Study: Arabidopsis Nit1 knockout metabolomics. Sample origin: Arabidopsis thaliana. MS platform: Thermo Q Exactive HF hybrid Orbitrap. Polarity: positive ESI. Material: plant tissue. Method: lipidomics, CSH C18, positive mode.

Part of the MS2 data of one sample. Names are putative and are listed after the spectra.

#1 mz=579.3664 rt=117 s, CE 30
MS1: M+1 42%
144.8360	0.8
144.8470	0.7
215.1418	0.7
219.2238	0.8
227.1786	3.4
267.1726	0.8
441.3133	0.8
459.2590	0.6
459.3247	9.6 [C30H44NaO2+ loss of C4H8O4]
501.3386	0.8
519.3452	35.9 [C32H48NaO4+ loss of C2H4O2]
579.3663	100.0 [C34H52NaO6+ (precursor)]
#2 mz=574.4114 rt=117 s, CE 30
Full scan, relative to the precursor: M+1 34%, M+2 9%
81.0702	5.7 [C6H9+]
95.0858	6.9 [C7H11+]
107.0856	4.9 [C8H11+]
109.1015	24.2 [C8H13+]
121.1015	13.2
123.1170	24.9 [C9H15+]
133.1012	4.9 [C10H13+]
135.1169	5.6 [C10H15+]
151.1115	39.2 [C10H15O+]
157.1017	14.0 [C12H13+]
183.1178	6.2 [C14H15+]
185.1328	7.4 [C14H17+]
187.1486	7.5 [C14H19+]
204.0636	4.2
209.1322	7.0 [C16H17+]
219.2228	9.9
225.1642	7.6 [C17H21+]
227.1798	100.0 [C17H23+]
253.1961	18.0 [C19H25+]
267.2098	3.8
279.2112	7.7 [C21H27+]
295.2075	13.5
355.2303	4.8
401.3221	48.3
419.3313	59.2
461.3419	18.9 [C32H45O2+ loss of C2H11NO4]
479.3516	14.8 [C32H47O3+ loss of C2H9NO3]
570.5678	3.8
#3 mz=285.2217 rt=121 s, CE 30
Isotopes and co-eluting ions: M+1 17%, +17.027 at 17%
80.9481	15.7
81.0699	13.0 [C6H9+]
91.0545	10.9 [C7H7+ loss of C13H22O]
95.0856	12.1 [C7H11+ loss of C13H18O]
97.0653	4.8 [C6H9O+ loss of C14H20]
105.0700	13.4 [C8H9+ loss of C12H20O]
107.0856	12.8 [C8H11+ loss of C12H18O]
109.1016	5.1 [C8H13+ loss of C12H16O]
111.0802	4.7 [C7H11O+ loss of C13H18]
117.0702	18.2 [C9H9+ loss of C11H20O]
121.1014	14.2
123.0804	6.0 [C8H11O+ loss of C12H18]
125.0962	19.1 [C8H13O+ loss of C12H16]
131.0857	12.4 [C10H11+ loss of C10H18O]
133.1013	19.7 [C10H13+ loss of C10H16O]
143.0859	6.5 [C11H11+ loss of C9H18O]
145.1013	53.1 [C11H13+ loss of C9H16O]
147.1172	22.5 [C11H15+ loss of C9H14O]
164.9199	5.4
165.1276	7.2 [C11H17O+ loss of C9H12]
169.1008	5.0 [C13H13+ loss of C7H16O]
187.1484	34.4 [C14H19+ loss of C6H10O]
197.1324	5.0 [C15H17+ loss of C5H12O]
216.8222	12.9
225.1643	18.4 [C17H21+ loss of C3H8O]
243.1748	100.0 [C17H23O+ loss of C3H6]
267.2114	22.3 [C20H27+ loss of H2O]
285.2216	42.1 [C20H29O+ (precursor)]
#4 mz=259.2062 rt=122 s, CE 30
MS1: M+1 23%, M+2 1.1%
71.0494	14.8 [C4H7O+ loss of C14H20]
81.0701	8.7 [C6H9+ loss of C12H18O]
85.0650	20.9 [C5H9O+ loss of C13H18]
93.0698	7.5 [C7H9+ loss of C11H18O]
95.0858	12.4 [C7H11+ loss of C11H16O]
105.0703	9.8 [C8H9+ loss of C10H18O]
107.0856	13.0 [C8H11+ loss of C10H16O]
109.1010	12.5 [C8H13+ loss of C10H14O]
111.0807	11.4 [C7H11O+ loss of C11H16]
119.0857	34.5 [C9H11+ loss of C9H16O]
121.1017	8.9
123.1170	20.3 [C9H15+ loss of C9H12O]
133.1015	20.4 [C10H13+ loss of C8H14O]
135.0806	21.0 [C9H11O+ loss of C9H16]
145.1012	20.5 [C11H13+ loss of C7H14O]
147.1170	10.2 [C11H15+ loss of C7H12O]
157.1020	10.1 [C12H13+ loss of C6H14O]
159.1170	23.8 [C12H15+ loss of C6H12O]
161.1327	24.3 [C12H17+ loss of C6H10O]
171.1171	14.3 [C13H15+ loss of C5H12O]
173.1328	8.1 [C13H17+ loss of C5H10O]
175.1484	99.3 [C13H19+ loss of C5H8O]
176.1561	7.4
185.1327	15.0 [C14H17+ loss of C4H10O]
201.1639	30.3 [C15H21+ loss of C3H6O]
203.1425	10.8 [C14H19O+ loss of C4H8]
241.1957	16.7 [C18H25+ loss of H2O]
259.2060	100.0 [C18H27O+ (precursor)]
#5 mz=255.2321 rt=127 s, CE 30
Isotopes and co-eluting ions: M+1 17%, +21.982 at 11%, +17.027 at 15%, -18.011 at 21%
71.0858	50.5 [C5H11+ loss of C11H20O2]
80.9483	15.9
81.0700	52.4 [C6H9+ loss of C10H22O2]
83.0856	89.2 [C6H11+ loss of C10H20O2]
85.1014	41.9 [C6H13+ loss of C10H18O2]
93.0703	27.0 [C7H9+ loss of C9H22O2]
95.0857	51.3 [C7H11+ loss of C9H20O2]
97.0649	38.5 [C6H9O+ loss of C10H22O]
97.1015	64.8 [C7H13+ loss of C9H18O2]
107.0857	40.7 [C8H11+ loss of C8H20O2]
109.1014	34.6 [C8H13+ loss of C8H18O2]
111.0806	33.7 [C7H11O+ loss of C9H20O]
111.1174	10.5 [C8H15+ loss of C8H16O2]
115.0758	10.5 [C6H11O2+ loss of C10H20]
121.1014	41.6
123.1172	27.1 [C9H15+ loss of C7H16O2]
125.0959	34.0 [C8H13O+ loss of C8H18O]
135.1169	70.8 [C10H15+ loss of C6H16O2]
139.1119	41.2 [C9H15O+ loss of C7H16O]
149.1326	56.4
153.1277	25.8 [C10H17O+ loss of C6H14O]
163.1486	35.0
167.1437	23.6 [C11H19O+ loss of C5H12O]
177.1646	18.2 [C13H21+ loss of C3H10O2]
181.1595	9.0 [C12H21O+ loss of C4H10O]
219.2110	100.0 [C16H27+ loss of 2 H2O]
219.9332	9.8
237.2219	58.8 [C16H29O+ loss of H2O]
#6 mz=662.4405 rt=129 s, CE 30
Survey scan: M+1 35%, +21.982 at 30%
79.0543	3.4
81.0701	13.1 [C6H9+]
83.0857	10.3 [C6H11+]
93.0700	6.9 [C7H9+]
95.0856	10.4 [C7H11+]
97.0649	4.0
97.1013	3.3
107.0857	5.8 [C8H11+]
109.1014	6.3 [C8H13+]
111.0807	2.8
121.1015	4.4
123.1170	4.6 [C9H15+]
125.0961	1.5
133.1012	1.8
135.1169	2.1
137.1326	1.6
147.1168	2.0
149.1328	15.2 [C11H17+]
167.1434	8.6 [C11H19O+]
185.1537	1.6
228.1967	4.5 [C13H26NO2+]
241.1802	13.9 [C14H25O3+]
259.1914	2.7
263.2366	2.8
306.2782	1.5
337.2747	3.4
521.4209	100.0 [C32H57O5+ loss of C2H8NO4P]
662.4355	1.5 [C34H65NO9P+ (precursor)]
#7 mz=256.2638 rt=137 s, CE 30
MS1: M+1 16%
71.0857	0.8 [C5H11+ loss of C11H23NO]
74.0602	1.1 [C3H8NO+ loss of C13H26]
88.0758	4.9 [C4H10NO+ loss of C12H24]
102.0916	3.1 [C5H12NO+ loss of C11H22]
116.1072	1.0 [C6H14NO+ loss of C10H20]
256.2638	100.0 [C16H34NO+ (precursor)]
#8 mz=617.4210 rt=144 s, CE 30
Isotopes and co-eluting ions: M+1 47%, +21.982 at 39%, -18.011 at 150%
81.0700	25.3 [C6H9+]
83.0857	59.8 [C6H11+]
93.0702	35.8 [C7H9+]
105.0700	25.9 [C8H9+]
107.0857	52.9 [C8H11+]
109.1015	25.2 [C8H13+]
119.0857	37.0 [C9H11+]
121.1015	60.1
131.0858	29.2 [C10H11+]
133.1018	30.2 [C10H13+]
145.1009	50.0 [C11H13+]
151.0754	26.5 [C9H11O2+]
157.1018	44.0 [C12H13+]
159.1178	35.0 [C12H15+]
163.1122	25.9 [C11H15O+]
165.0915	43.9 [C10H13O2+]
167.1069	59.7 [C10H15O2+]
169.1016	26.3 [C13H13+]
171.1180	31.1 [C13H15+]
181.1229	35.7 [C11H17O2+]
197.1335	33.4 [C15H17+]
203.1436	30.3 [C14H19O+]
221.1536	100.0 [C14H21O2+]
223.1495	31.8
233.1537	26.9 [C15H21O2+]
299.2020	25.9 [C20H27O2+]
599.4057	27.9
617.4196	54.1 [C40H57O5+ (precursor)]
#9 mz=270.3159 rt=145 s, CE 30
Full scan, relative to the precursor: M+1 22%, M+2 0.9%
71.0858	12.8 [C5H11+ loss of C13H29N]
85.1014	12.0 [C6H13+ loss of C12H27N]
219.1920	0.7
270.3159	100.0 [C18H40N+ (precursor)]
#10 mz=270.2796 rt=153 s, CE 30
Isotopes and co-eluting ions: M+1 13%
102.0917	2.6 [C5H12NO+ loss of C12H24]
116.1070	1.7 [C6H14NO+ loss of C11H22]
219.1851	0.6
270.2796	100.0 [C17H36NO+ (precursor)]
#11 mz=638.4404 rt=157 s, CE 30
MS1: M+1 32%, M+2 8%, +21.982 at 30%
71.0857	7.3 [C5H11+]
81.0701	7.7 [C6H9+]
83.0857	13.8 [C6H11+]
85.1013	5.1 [C6H13+]
93.0701	3.1
95.0858	8.1 [C7H11+]
97.0650	2.9
97.1013	3.6
107.0858	3.4
109.1013	5.6 [C8H13+]
111.0806	3.4
121.1015	2.2
123.1168	2.4
125.0963	1.5
149.1327	13.0 [C11H17+]
167.1433	8.6 [C11H19O+]
185.1541	1.9
228.1967	4.3 [C13H26NO2+]
239.2372	4.8 [C16H31O+]
241.1803	15.4 [C14H25O3+]
259.1906	2.8
313.2738	4.5 [C19H37O3+]
497.4207	100.0 [C30H57O5+ loss of C2H8NO4P]
#12 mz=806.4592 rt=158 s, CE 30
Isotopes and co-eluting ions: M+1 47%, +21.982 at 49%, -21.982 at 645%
73.9345	3.5
73.9398	1.2
120.9662	5.6
137.0601	2.1
164.0086	3.4
184.0734	4.9
277.1793	2.3
319.1885	1.7
331.1898	1.4
349.1988	6.6 [C18H30NaO5+]
405.2258	2.9
437.2049	2.9
455.2175	1.8
485.1929	1.3
633.4130	7.2
665.4399	100.0
683.4501	10.3
731.3881	1.1
763.4164	19.8 [C39H65NaO11P+ loss of C2H5N]
806.4578	49.0 [C41H70NNaO11P+ (precursor)]
#13 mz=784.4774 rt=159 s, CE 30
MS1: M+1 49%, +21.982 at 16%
79.0544	3.9
81.0700	6.7 [C6H9+]
93.0700	5.5 [C7H9+]
95.0857	5.1 [C7H11+]
107.0856	3.6
111.0442	10.7 [C6H7O2+]
121.1013	6.0
125.0599	3.3
133.1014	3.2
135.1169	5.6 [C10H15+]
137.0599	58.0 [C8H9O2+]
147.1168	4.5 [C11H15+]
149.0964	3.2
161.0962	4.6 [C11H13O+]
175.1119	3.8
179.1070	3.4
203.1796	8.6 [C15H23+]
213.1640	3.4
221.1907	3.7
231.1747	16.4 [C16H23O+]
249.1852	18.9 [C16H25O2+]
277.1802	100.0 [C17H25O3+]
295.1909	10.4 [C17H27O4+]
320.2220	9.3 [C19H30NO3+]
611.4312	77.1 [C38H59O6+ loss of C3H12NO5P]
643.4576	60.1 [C39H63O7+ loss of C2H8NO4P]
752.4517	6.8 [C40H67NO10P+ loss of CH4O]
784.4771	3.2 [C41H71NO11P+ (precursor)]
#14 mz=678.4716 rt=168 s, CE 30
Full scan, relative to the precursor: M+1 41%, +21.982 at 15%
86.0966	9.6 [C5H12N+]
125.0000	4.4 [C2H6O4P+]
184.0737	100.0 [C5H15NO4P+]
678.4736	10.0 [C35H69NO9P+ (precursor)]
#15 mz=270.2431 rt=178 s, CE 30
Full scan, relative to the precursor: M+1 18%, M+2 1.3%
81.0700	28.9 [C6H9+ loss of C10H23NO2]
83.0857	33.7 [C6H11+ loss of C10H21NO2]
85.0648	5.2 [C5H9O+ loss of C11H23NO]
93.0700	8.8 [C7H9+ loss of C9H23NO2]
95.0857	74.7 [C7H11+ loss of C9H21NO2]
97.0650	9.7 [C6H9O+ loss of C10H23NO]
97.1014	28.9 [C7H13+ loss of C9H19NO2]
107.0857	6.5 [C8H11+ loss of C8H21NO2]
109.1014	54.8 [C8H13+ loss of C8H19NO2]
111.0807	12.2 [C7H11O+ loss of C9H21NO]
111.1173	5.7 [C8H15+ loss of C8H17NO2]
119.0857	14.7 [C9H11+ loss of C7H21NO2]
121.1014	5.9
123.0809	4.9 [C8H11O+ loss of C8H21NO]
123.1173	8.2 [C9H15+ loss of C7H17NO2]
129.0909	6.2 [C7H13O2+ loss of C9H19N]
133.1012	18.4 [C10H13+ loss of C6H19NO2]
135.1167	6.0 [C10H15+ loss of C6H17NO2]
137.0959	9.1 [C9H13O+ loss of C7H19NO]
147.1170	10.8 [C11H15+ loss of C5H17NO2]
149.1326	6.9
151.1483	13.4 [C11H19+ loss of C5H13NO2]
175.1484	97.2 [C13H19+ loss of C3H13NO2]
193.1590	67.1 [C13H21O+ loss of C3H11NO]
211.1696	35.6 [C13H23O2+ loss of C3H9N]
213.8106	5.3
228.1962	100.0 [C13H26NO2+ loss of C3H6]
229.1801	18.0
#16 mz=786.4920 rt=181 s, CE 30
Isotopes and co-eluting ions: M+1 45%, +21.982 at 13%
81.0700	11.0 [C6H9+]
93.0701	3.3
95.0857	8.2 [C7H11+]
109.1013	3.5
111.0442	10.6 [C6H7O2+]
121.1013	4.0
123.1170	3.7
125.0598	3.2
135.1169	5.1 [C10H15+]
137.0599	61.1 [C8H9O2+]
137.1324	3.3
147.1171	5.5 [C11H15+]
161.0963	4.4 [C11H13O+]
175.1122	4.3 [C12H15O+]
179.1069	3.4
203.1798	9.8 [C15H23+]
213.1640	4.1 [C16H21+]
231.1746	17.4 [C16H23O+]
249.1852	18.6 [C16H25O2+]
277.1801	100.0 [C17H25O3+]
295.1906	13.1 [C17H27O4+]
320.2225	8.3 [C19H30NO3+]
337.2748	3.9
351.2163	3.2
613.4468	83.3 [C38H61O6+ loss of C3H12NO5P]
645.4730	78.9 [C39H65O7+ loss of C2H8NO4P]
754.4666	8.1 [C40H69NO10P+ loss of CH4O]
786.4865	23.1 [C41H73NO11P+ (precursor)]
#17 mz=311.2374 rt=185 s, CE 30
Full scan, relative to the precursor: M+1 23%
81.0701	31.5 [C6H9+]
93.0701	100.0 [C7H9+]
95.0493	60.5 [C6H7O+]
95.0857	91.5 [C7H11+]
97.0650	40.9 [C6H9O+]
105.0701	51.5 [C8H9+]
107.0857	58.3 [C8H11+]
109.0649	19.6 [C7H9O+]
109.1014	48.2 [C8H13+]
119.0857	76.3 [C9H11+ loss of C13H20O]
121.0650	28.3 [C8H9O+ loss of C14H22]
121.1014	68.0
123.0806	33.1 [C8H11O+ loss of C14H20]
123.1170	25.3 [C9H15+ loss of C13H16O]
131.0860	23.2 [C10H11+ loss of C12H20O]
133.1012	43.1 [C10H13+ loss of C12H18O]
135.0805	21.0 [C9H11O+ loss of C13H20]
135.1169	29.2 [C10H15+ loss of C12H16O]
145.1014	46.4 [C11H13+ loss of C11H18O]
147.1170	37.4 [C11H15+ loss of C11H16O]
157.1014	33.4 [C12H13+ loss of C10H18O]
159.1171	74.1 [C12H15+ loss of C10H16O]
175.1485	26.9 [C13H19+ loss of C9H12O]
177.1639	31.0 [C13H21+ loss of C9H10O]
189.1634	23.7 [C14H21+ loss of C8H10O]
201.1638	23.2 [C15H21+ loss of C7H10O]
268.3008	30.5
311.2373	61.1 [C22H31O+ (precursor)]
#18 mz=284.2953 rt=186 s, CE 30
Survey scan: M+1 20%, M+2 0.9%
71.0705	1.1
71.0756	0.7
88.0759	1.6 [C4H10NO+ loss of C14H28]
102.0915	1.3 [C5H12NO+ loss of C13H26]
116.1071	1.0 [C6H14NO+ loss of C12H24]
284.2951	100.0 [C18H38NO+ (precursor)]
#19 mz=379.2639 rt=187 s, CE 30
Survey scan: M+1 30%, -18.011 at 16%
79.0543	20.0 [C6H7+]
81.0701	42.0 [C6H9+]
91.0542	10.5 [C7H7+]
93.0700	40.2 [C7H9+]
95.0494	82.6 [C6H7O+]
95.0853	10.9 [C7H11+]
97.0650	8.7 [C6H9O+]
105.0702	50.0 [C8H9+]
107.0858	37.1 [C8H11+]
109.1015	10.6 [C8H13+]
119.0858	51.8 [C9H11+]
121.1013	27.0
131.0858	45.1 [C10H11+]
132.0936	9.9
133.1013	58.1 [C10H13+]
143.0861	37.3 [C11H11+]
145.1014	100.0 [C11H13+]
157.1015	62.2 [C12H13+]
159.1171	29.4 [C12H15+]
161.0962	36.9 [C11H13O+]
171.1169	28.9 [C13H15+]
173.0968	8.4 [C12H13O+]
181.1016	10.5 [C14H13+ loss of C12H22O2]
197.1321	17.7 [C15H17+ loss of C11H18O2]
213.1629	9.5
223.1484	18.6 [C17H19+ loss of C9H16O2]
241.1586	62.0 [C17H21O+ loss of C9H14O]
379.2617	39.1 [C26H35O2+ (precursor)]
#20 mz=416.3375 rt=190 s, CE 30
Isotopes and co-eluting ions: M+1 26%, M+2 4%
81.0699	1.3
83.0854	3.0
95.0855	2.2
97.1012	2.4
117.0548	100.0 [C5H9O3+]
121.1015	1.4
135.1165	1.2
265.2534	1.3
339.2900	51.0 [C21H39O3+ loss of C2H7NO2]
339.3374	1.4
381.2996	6.1 [C23H41O4+ loss of H2O + NH3]
#21 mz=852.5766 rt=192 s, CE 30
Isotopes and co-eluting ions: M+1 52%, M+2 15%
86.0966	9.2 [C5H12N+]
125.0001	4.9 [C2H6O4P+]
184.0736	100.0 [C5H15NO4P+]
834.5654	10.4 [C47H81NO9P+ loss of H2O]
852.5764	1.4 [C47H83NO10P+ (precursor)]
#22 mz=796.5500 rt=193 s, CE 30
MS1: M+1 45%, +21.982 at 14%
86.0966	7.9 [C5H12N+]
125.0001	3.9
184.0736	100.0 [C5H15NO4P+]
185.0770	1.3
778.5393	8.9 [C44H77NO8P+ loss of H2O]
796.5484	3.5 [C44H79NO9P+ (precursor)]

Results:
1 (579.3664): C34H52NaO6+; most likely C34H52O6 as [M+Na]+. No structure assigned.
Possible structures for C34H52O6 [M+Na]+ (probability): CC(=O)OC1C=C2C(CCC(OC(C)=O)C2(C)C)C2(C=O)CCC3(C)C(C(C)CC=CC(C)(C)O)CCC3(C)C12: 22% | something else: 78%
2 (574.4114): C34H56NO6+; most likely C34H52O6 as [M+NH4]+. No structure assigned. Estimated probability 0.90.
3 (285.2217): The ion is C20H29O+. Estimated probability 0.99.
4 (259.2062): The ion is C18H27O+. Class: Prenol lipids. Estimated probability 1.00.
5 (255.2321): The ion is C16H31O2+. Estimated probability 1.00.
6 (662.4405): The ion is C34H65NO9P+. Estimated probability 0.97.
7 (256.2638): C16H33NO, [M+H]+: Palmitamide or an isomer (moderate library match). CCCCCCCCCCCCCCCC(N)=O Chain isomers are possible.
8 (617.4210): C40H57O5+; most likely C40H56O5 as [M+H]+. No structure assigned. Class: Prenol lipids.
9 (270.3159): The ion is C18H40N+. Class: Organonitrogen compounds.
10 (270.2796): The ion is C17H36NO+. Estimated probability 0.99.
Possible structures for C17H35NO [M+H]+ (probability): N-dodecylpentanamide, CCCCCCCCCCCCNC(=O)CCCC: 27% | Capsi-amide, CC(=O)NCCCCCCCCCCCCC(C)C: 12% | something else: 61%
11 (638.4404): The ion is C32H65NO9P+. Class: Glycerophospholipids. Estimated probability 1.00.
12 (806.4592): C41H70NNaO11P+; most likely C41H70NO11P as [M+Na]+. No structure assigned. Class: Glycerophospholipids. Estimated probability 0.95.
Possible structures for C41H70NO11P [M+Na]+ (probability): CCCCCC=CCC=CCC=CCCCCC(=O)OC(COC(=O)CC=CCC1C(O)CC(O)C1C=CC(O)CCCCC)COP(=O)(O)OCCN: 12% | CCC=CCC=CCC=CCCCCCCCC(=O)OCC(COP(=O)(O)OCCN)OC(=O)CC=CCC1C(O)CC(O)C1C=CC(O)CCCCC: 7% | something else: 81%
13 (784.4774): The ion is C41H71NO11P+. Class: Glycerophospholipids. Another ion of the same compound would help confirm this. Estimated probability 0.92.
14 (678.4716): The ion is C35H69NO9P+.
15 (270.2431): The ion is C16H32NO2+. Estimated probability 0.99.
16 (786.4920): The ion is C41H73NO11P+. Another ion of the same compound would help confirm this.
17 (311.2374): The ion is C22H31O+. Estimated probability 0.99.
18 (284.2953): C18H38NO+; most likely C18H37NO as [M+H]+. No structure assigned.
Possible structures for C18H37NO [M+H]+ (probability): N,N-dimethylhexadecanamide, CCCCCCCCCCCCCCCC(=O)N(C)C: 10% | something else: 90%
19 (379.2639): The ion is C26H35O2+. Estimated probability 0.96.
20 (416.3375): The ion is C23H46NO5+. Estimated probability 1.00.
21 (852.5766): The ion is C47H83NO10P+. Class: Glycerophospholipids.
22 (796.5500): C44H79NO9P+; most likely C44H78NO9P as [M+H]+. No structure assigned. Estimated probability 0.96.
